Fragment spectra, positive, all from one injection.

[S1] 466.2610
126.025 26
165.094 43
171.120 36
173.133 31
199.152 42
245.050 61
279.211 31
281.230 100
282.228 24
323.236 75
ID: Ion formula C25H40NO5S+; adduct and structure open. Another ion of the same compound would help confirm this. tR 3.1 min.
Peaks:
165.094 C7H17O2S+
171.120 C10H19S+
173.133 C13H17+
199.152 C12H23S+
279.211 C21H27+
281.230 C18H33S+
323.236 C23H31O+

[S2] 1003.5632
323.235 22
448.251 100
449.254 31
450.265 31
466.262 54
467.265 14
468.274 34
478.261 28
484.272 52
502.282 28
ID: Ion formula C50H87N2O14S2+; adduct and structure open. tR 3.4 min.

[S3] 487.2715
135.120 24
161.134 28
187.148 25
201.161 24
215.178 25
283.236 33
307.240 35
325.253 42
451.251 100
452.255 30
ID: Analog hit: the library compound | CC(CC(=O)NCCS(=O)(=O)O)C1CCC2C3C(O)CC4CC(O)CCC4(C)C3CCC12C | [M+H]+ | delta +0.9840 | +O -HN. Likely C25H42O7S, observed as [M+H]+. The formula is firmer than the structure. tR 4.8 min.
Peaks:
161.134 C9H21S+
187.148 C14H19+
215.178 C16H23+
307.240 C23H31+
451.251 C25H39O5S+ (2 H2O lost)

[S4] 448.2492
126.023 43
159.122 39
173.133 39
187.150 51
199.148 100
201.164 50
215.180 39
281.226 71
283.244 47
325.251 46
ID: Ion formula C25H38NO4S+; adduct and structure open. tR 3.3 min.
Peaks:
173.133 C13H17+
187.150 C11H23S+
199.148 C15H19+
201.164 C15H21+
215.180 C16H23+
281.226 C21H29+
325.251 C23H33O+

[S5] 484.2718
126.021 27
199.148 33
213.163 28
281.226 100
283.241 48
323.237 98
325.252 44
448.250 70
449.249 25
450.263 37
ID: Ion formula C25H42NO6S+; adduct and structure open. Class: Steroids and steroid derivatives. tR 3.6 min.
Peaks:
126.021 C2H8NO3S+
199.148 C15H19+
213.163 C16H21+
281.226 C21H29+
283.241 C21H31+
325.252 C23H33O+
448.250 C25H38NO4S+ (2 H2O lost)

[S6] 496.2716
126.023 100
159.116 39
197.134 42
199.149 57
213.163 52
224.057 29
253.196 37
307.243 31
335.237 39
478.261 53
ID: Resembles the [M+H-H2O]+ spectrum of taurohyocholic acid (CC(CCC(=O)NCCS(=O)(=O)O)C1CCC2C3C(O)C(O)C4CC(O)CCC4(C)C3CCC12C, m/z 498.2884); the precursor differs by -H2. That gives C26H42NO6S+. Treat the relationship as a lead only. tR 3.6 min.
Peaks:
126.023 C2H8NO3S+
159.116 C12H15+
197.134 C15H17+
199.149 C15H19+
213.163 C16H21+
478.261 C26H40NO5S+ (H2O lost)

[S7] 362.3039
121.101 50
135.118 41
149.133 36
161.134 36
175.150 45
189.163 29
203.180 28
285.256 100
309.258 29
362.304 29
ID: Ion formula C23H40NO2+; adduct and structure open. tR 5.5 min.
Peaks:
121.101 C9H13+
149.133 C11H17+
189.163 C14H21+
203.180 C15H23+
285.256 C21H33+ (C2H7NO2 lost)
309.258 C23H33+ (2 H2O + NH3 lost)
362.304 C23H40NO2+ precursor

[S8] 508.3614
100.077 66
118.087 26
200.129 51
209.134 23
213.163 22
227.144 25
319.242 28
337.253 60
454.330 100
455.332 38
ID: [M+H]+ of C29H49NO6: Val-CA, CC(C)C(NC(=O)CCC(C)C1CCC2C3C(O)CC4CC(O)CCC4(C)C3CC(O)C12C)C(=O)O, or an isomer much like it. Class: Steroids and steroid derivatives. tR 4.7 min.
Peaks:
118.087 C5H12NO2+
200.129 C10H18NO3+
209.134 C16H17+
213.163 C16H21+
227.144 C16H19O+
454.330 C29H44NO3+ (3 H2O lost)

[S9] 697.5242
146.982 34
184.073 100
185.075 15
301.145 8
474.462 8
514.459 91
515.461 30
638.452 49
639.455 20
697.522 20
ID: Ion formula C37H75N2NaO6P+; adduct and structure open. tR 8.0 min.
Peaks:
146.982 C2H5NaO4P+
474.462 C30H61NNaO+
638.452 C34H66NNaO6P+ (C3H9N lost)
697.522 C37H75N2NaO6P+ precursor

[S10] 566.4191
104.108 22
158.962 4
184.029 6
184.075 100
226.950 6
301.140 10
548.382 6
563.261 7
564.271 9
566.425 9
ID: Fragments are those of a lysophosphatidylcholine. Mass fits LPC 21:0, C29H60NO7P, as [M+H]+. tR 7.3 min.
Peaks:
104.108 C5H14NO+
184.075 C12H10NO+
301.140 C11H26O7P+

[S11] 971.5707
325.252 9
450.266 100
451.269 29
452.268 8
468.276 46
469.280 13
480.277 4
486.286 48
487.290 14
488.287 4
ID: Ion formula C50H87N2O12S2+; adduct and structure open. Class: Steroids and steroid derivatives. tR 3.8 min.
Peaks:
325.252 C23H33O+

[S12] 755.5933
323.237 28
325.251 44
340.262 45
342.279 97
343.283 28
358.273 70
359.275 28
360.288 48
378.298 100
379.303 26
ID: Ion formula C46H79N2O6+; adduct and structure open. tR 4.7 min.
Peaks:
323.237 C23H31O+
340.262 C23H34NO+
342.279 C23H36NO+
358.273 C23H36NO2+
360.288 C23H38NO2+
378.298 C23H40NO3+

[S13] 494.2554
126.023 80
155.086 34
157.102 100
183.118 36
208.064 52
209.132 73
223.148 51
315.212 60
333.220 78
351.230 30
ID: Ion formula C26H40NO6S+; adduct and structure open. tR 2.8 min.
Peaks:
155.086 C12H11+
157.102 C12H13+
208.064 C7H14NO4S+
209.132 C16H17+
223.148 C17H19+
333.220 C24H29O+
351.230 C24H31O2+

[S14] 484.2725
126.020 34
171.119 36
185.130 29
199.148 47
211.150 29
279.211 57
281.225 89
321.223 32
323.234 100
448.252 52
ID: Ion formula C25H42NO6S+; adduct and structure open. tR 3.1 min.
Peaks:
126.020 C5H4NO3+
171.119 C10H19S+
199.148 C15H19+
211.150 C13H23S+
281.225 C21H29+
323.234 C23H31O+
448.252 C25H38NO4S+ (2 H2O lost)

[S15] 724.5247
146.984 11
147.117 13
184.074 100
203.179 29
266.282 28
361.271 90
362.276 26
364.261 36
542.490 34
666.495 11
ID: Ion formula C41H75NO7P+; adduct and structure open. Class: Glycerophospholipids. tR 7.9 min.
Peaks:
146.984 C4H4O4P+
147.117 C11H15+
203.179 C15H23+
266.282 C18H36N+
361.271 C23H37O3+
542.490 C36H64NO2+

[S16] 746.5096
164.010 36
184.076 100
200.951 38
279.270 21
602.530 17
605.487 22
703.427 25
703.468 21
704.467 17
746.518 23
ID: Ion formula C41H74NNaO7P+; adduct and structure open. Class: Glycerophospholipids. Another ion of the same compound would help confirm this. tR 7.9 min.
Peaks:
184.076 C12H10NO+
605.487 C39H66NaO3+
703.468 C39H69NaO7P+ (C2H5N lost)
704.467 C38H68NNaO7P+ (C3H6 lost)

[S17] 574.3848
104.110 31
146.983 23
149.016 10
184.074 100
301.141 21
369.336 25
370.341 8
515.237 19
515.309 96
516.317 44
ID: Ion formula C28H58NNaO7P+; adduct and structure open. tR 6.9 min.
Peaks:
369.336 C23H45O3+
515.309 C25H49NaO7P+ (C3H9N lost)

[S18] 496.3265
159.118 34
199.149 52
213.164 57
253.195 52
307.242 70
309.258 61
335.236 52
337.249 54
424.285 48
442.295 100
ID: Ion formula C27H46NO7+; adduct and structure open. tR 4.3 min.
Peaks:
199.149 C15H19+
213.164 C16H21+
253.195 C19H25+
335.236 C24H31O+
424.285 C27H38NO3+ (H8O4 lost)
442.295 C27H40NO4+ (3 H2O lost)

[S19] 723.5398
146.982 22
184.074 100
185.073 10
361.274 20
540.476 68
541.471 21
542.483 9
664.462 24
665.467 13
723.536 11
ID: Ion formula C39H77N2NaO6P+; adduct and structure open. Class: Sphingolipids. tR 8.1 min.
Peaks:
146.982 C2H5NaO4P+
664.462 C36H68NNaO6P+ (C3H9N lost)
665.467 C35H67N2NaO6P+ (C4H10 lost)
723.536 C39H77N2NaO6P+ precursor

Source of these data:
Source given for the study: animalia
Mass spectrometer: maXis
Preparation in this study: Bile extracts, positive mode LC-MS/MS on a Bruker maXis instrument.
Material: bile
Method: positive mode LC-MS/MS, maXis
Study: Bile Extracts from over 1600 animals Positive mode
